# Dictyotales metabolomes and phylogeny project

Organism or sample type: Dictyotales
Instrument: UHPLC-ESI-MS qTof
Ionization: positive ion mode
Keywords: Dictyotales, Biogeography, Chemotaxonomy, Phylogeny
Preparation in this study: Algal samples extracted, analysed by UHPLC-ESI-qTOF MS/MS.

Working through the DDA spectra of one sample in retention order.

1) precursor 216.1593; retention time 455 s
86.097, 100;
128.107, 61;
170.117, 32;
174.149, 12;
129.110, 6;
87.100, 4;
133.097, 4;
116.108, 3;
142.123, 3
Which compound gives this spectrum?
Tentative: Ethyl 3-(N-butylacetamido)propionate (C11H21NO3, [M+H]+), O=C(CCN(CCCC)C(C)=O)OCC, or a close isomer.
Peaks: 174.149: C9H20NO2+ | 170.117: C9H16NO2+ | 128.107: C7H14NO+ | 116.108: C6H14NO+ | 86.097: C5H12N+

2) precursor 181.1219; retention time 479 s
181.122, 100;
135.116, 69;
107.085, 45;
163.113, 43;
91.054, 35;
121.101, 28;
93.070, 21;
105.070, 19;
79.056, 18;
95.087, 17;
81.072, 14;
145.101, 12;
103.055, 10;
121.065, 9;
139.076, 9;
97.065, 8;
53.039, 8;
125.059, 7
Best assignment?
Likely formula C11H16O2 ([M+H]+, ion C11H17O2+).
Peaks: 181.122: C11H17O2+ precursor | 145.101: C11H13+ | 139.076: C8H11O2+ | 135.116: C10H15+ | 125.059: C7H9O2+ | 121.101: C9H13+ | 121.065: C8H9O+ | 107.085: C8H11+ | 105.070: C8H9+ | 103.055: C8H7+ | 97.065: C6H9O+ | 95.087: C7H11+ | 93.070: C7H9+ | 91.054: C7H7+ | 53.039: C4H5+
Ranked candidates for C11H16O2 [M+H]+: Dihydroactinidiolide, CC1(C)CCCC2(C)OC(=O)C=C12 0.14 | none of these 0.86

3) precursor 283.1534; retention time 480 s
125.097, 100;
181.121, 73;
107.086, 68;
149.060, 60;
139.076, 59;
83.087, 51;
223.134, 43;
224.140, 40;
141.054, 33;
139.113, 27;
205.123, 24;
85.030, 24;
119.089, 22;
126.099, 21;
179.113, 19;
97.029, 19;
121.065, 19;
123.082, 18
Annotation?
The ion is C15H23O5+.
Peaks: 224.140: C13H20O3+• | 223.134: C13H19O3+ | 205.123: C13H17O2+ | 149.060: C9H9O2+ | 141.054: C7H9O3+ | 139.076: C8H11O2+ | 125.097: C8H13O+ | 121.065: C8H9O+ | 107.086: C8H11+ | 97.029: C5H5O2+
Ranked candidates for C15H22O5 [M+H]+: CC(=O)OC1CCC(C)(C)C23C=CC(C)(OO2)OC13C 0.10 | [(E)-6,6-dimethyl-2,7,10-trioxoundec-8-en-3-yl] acetate, CC(=O)C=CC(=O)C(C)(C)CCC(OC(C)=O)C(C)=O 0.06 | none of these 0.84

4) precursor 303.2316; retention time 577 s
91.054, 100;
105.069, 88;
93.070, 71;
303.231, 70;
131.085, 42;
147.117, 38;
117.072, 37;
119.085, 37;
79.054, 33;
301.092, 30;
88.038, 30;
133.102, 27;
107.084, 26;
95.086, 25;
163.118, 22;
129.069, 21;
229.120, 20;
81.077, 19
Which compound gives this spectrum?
The ion is C20H31O2+.
Peaks: 303.231: C20H31O2+ precursor | 147.117: C11H15+ | 133.102: C10H13+ | 131.085: C10H11+ | 129.069: C10H9+ | 119.085: C9H11+ | 105.069: C8H9+ | 95.086: C7H11+ | 93.070: C7H9+ | 91.054: C7H7+ | 79.054: C6H7+

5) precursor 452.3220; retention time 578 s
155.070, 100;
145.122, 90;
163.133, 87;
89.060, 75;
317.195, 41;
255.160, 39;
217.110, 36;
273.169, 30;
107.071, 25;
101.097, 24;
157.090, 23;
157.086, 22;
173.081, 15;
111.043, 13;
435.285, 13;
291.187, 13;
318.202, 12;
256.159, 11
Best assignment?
The ion is C22H46NO8+.
Peaks: 217.110: C13H15NO2+• | 173.081: C8H13O4+ | 163.133: C8H19O3+ | 157.086: C8H13O3+ | 155.070: C8H11O3+ | 145.122: C8H17O2+ | 111.043: C6H7O2+ | 107.071: C4H11O3+ | 101.097: C6H13O+ | 89.060: C4H9O2+

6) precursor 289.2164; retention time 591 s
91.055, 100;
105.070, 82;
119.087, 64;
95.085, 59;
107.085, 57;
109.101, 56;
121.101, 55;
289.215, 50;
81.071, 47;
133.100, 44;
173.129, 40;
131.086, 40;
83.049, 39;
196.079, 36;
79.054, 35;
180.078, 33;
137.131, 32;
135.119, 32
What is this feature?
The ion is C19H29O2+.
Peaks: 289.215: C19H29O2+ precursor | 133.100: C10H13+ | 131.086: C10H11+ | 121.101: C9H13+ | 109.101: C8H13+ | 107.085: C8H11+ | 105.070: C8H9+ | 95.085: C7H11+ | 91.055: C7H7+ | 83.049: C5H7O+ | 81.071: C6H9+ | 79.054: C6H7+
Ranked candidates for C19H28O2 [M+H]+: Normethandrone, CC1(O)CCC2C3CCC4=CC(=O)CCC4C3CCC21C 0.07 | CC12C=CCC1C1CCC3COC(=O)CCC3(C)C1CC2 0.03 | Trestolone, CC1CC2=CC(=O)CCC2C2CCC3(C)C(O)CCC3C12 0.03 | none of these 0.87

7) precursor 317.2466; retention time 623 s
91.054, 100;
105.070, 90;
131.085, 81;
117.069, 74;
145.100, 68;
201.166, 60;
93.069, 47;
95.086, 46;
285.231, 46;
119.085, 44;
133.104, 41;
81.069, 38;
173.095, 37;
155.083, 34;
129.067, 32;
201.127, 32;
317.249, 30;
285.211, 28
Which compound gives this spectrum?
The ion is C21H33O2+.
Peaks: 317.249: C21H33O2+ precursor | 201.127: C14H17O+ | 173.095: C12H13O+ | 145.100: C11H13+ | 131.085: C10H11+ | 119.085: C9H11+ | 117.069: C9H9+ | 105.070: C8H9+ | 95.086: C7H11+ | 93.069: C7H9+ | 91.054: C7H7+ | 81.069: C6H9+
Ranked candidates for C21H32O2 [M+H]+: Norboletone, CCC1(O)CCC2C3CCC4=CC(=O)CCC4C3CCC21CC 0.17 | CCC1(O)CCC2C3CCC4CC(=O)C=CC4(C)C3CCC21C 0.06 | COCC1CCC2C3CCC4CC(=O)C=CC4(C)C3CCC12C 0.04 | none of these 0.73

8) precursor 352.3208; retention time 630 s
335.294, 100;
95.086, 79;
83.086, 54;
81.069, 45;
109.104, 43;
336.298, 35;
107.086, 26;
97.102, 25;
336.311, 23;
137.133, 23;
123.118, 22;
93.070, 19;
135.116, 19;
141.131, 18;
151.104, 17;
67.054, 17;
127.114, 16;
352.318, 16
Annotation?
The ion is C22H42NO2+.
Peaks: 352.318: C22H42NO2+ precursor | 335.294: C22H39O2+ | 137.133: C10H17+ | 107.086: C8H11+ | 97.102: C7H13+ | 95.086: C7H11+ | 93.070: C7H9+ | 83.086: C6H11+ | 81.069: C6H9+ | 67.054: C5H7+

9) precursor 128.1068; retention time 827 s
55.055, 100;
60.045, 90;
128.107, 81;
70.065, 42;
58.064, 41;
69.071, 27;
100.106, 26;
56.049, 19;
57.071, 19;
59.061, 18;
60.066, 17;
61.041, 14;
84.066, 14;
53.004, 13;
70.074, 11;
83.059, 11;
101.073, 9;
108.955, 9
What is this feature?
The ion is C7H14NO+.
Peaks: 128.107: C7H14NO+ precursor | 70.065: C4H8N+ | 60.045: C2H6NO+ | 57.071: C4H9+ | 56.049: C3H6N+ | 55.055: C4H7+
